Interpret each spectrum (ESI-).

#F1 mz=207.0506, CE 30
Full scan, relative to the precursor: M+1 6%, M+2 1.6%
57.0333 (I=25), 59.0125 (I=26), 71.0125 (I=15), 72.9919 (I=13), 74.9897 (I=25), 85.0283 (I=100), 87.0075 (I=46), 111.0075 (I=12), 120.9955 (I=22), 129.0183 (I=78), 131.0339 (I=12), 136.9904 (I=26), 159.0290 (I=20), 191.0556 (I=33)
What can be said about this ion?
Composition C7H11O7-; not identified further. Confidence 1.00. tR 8.5 min.
Peak formulas, by exact mass: 57.0333 C3H5O-; 59.0125 C2H3O2-; 71.0125 C3H3O2-; 72.9919 C2HO3-; 85.0283 C4H5O2-; 87.0075 C3H3O3-; 111.0075 C5H3O3- (loss of C2H8O4); 129.0183 C5H5O4- (loss of C2H6O3); 131.0339 C5H7O4- (loss of C2H4O3); 159.0290 C6H7O5- (loss of CH4O2)

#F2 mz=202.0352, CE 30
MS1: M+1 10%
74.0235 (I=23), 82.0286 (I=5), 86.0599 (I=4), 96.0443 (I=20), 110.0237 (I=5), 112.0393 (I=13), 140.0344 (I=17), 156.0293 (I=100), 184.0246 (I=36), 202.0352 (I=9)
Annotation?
Composition C7H8NO6-; not identified further. Confidence 1.00. tR 8.6 min.
Peak formulas, by exact mass: 74.0235 C2H4NO2-; 82.0286 C4H4NO-; 86.0599 C4H8NO-; 96.0443 C5H6NO-; 110.0237 C5H4NO2- (loss of C2H4O4); 112.0393 C5H6NO2- (loss of C2H2O4); 140.0344 C6H6NO3- (loss of CH2O3); 156.0293 C6H6NO4- (loss of CH2O2); 184.0246 C7H6NO5- (loss of H2O); 202.0352 precursor

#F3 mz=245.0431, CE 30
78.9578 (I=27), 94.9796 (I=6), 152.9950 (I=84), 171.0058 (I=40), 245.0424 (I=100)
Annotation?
Composition C6H14O8P-; not identified further. Confidence 1.00. tR 8.6 min.
Peak formulas, by exact mass: 78.9578 O3P-; 152.9950 C3H6O5P- (loss of C3H8O3); 171.0058 C3H8O6P- (loss of C3H6O2); 245.0424 precursor

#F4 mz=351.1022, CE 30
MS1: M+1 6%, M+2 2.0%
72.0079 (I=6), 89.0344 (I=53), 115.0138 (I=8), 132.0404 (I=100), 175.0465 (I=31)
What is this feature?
Composition C8H15N8O8-; not identified further. Confidence 0.99. tR 8.6 min.
Peak formulas, by exact mass: 72.0079 C2H2NO2-; 89.0344 C2H5N2O2-; 115.0138 C3H3N2O3-; 132.0404 C3H6N3O3-

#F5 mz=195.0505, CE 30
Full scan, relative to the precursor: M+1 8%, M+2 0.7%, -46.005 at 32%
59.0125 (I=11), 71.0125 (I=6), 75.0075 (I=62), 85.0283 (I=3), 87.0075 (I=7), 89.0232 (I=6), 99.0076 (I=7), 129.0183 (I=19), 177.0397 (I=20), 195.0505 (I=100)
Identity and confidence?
Formula C6H12O7, ion [M-H]-. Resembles Gluconic acid (O=C(O)C(O)C(O)C(O)C(O)CO) but not peak for peak; possibly an isomer. Regioisomers cannot be ruled out by MS2. tR 8.6 min.
Peak formulas, by exact mass: 59.0125 C2H3O2-; 71.0125 C3H3O2-; 75.0075 C2H3O3-; 85.0283 C4H5O2-; 87.0075 C3H3O3-; 89.0232 C3H5O3-; 99.0076 C4H3O3- (loss of C2H8O4); 129.0183 C5H5O4- (loss of CH6O3); 177.0397 C6H9O6- (loss of H2O); 195.0505 precursor

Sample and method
Source: Arabidopsis thaliana
MS platform: Thermo Q Exactive HF hybrid Orbitrap
Method: HILIC amide, negative mode
Material: plant tissue
Title: Arabidopsis Nit1 knockout metabolomics
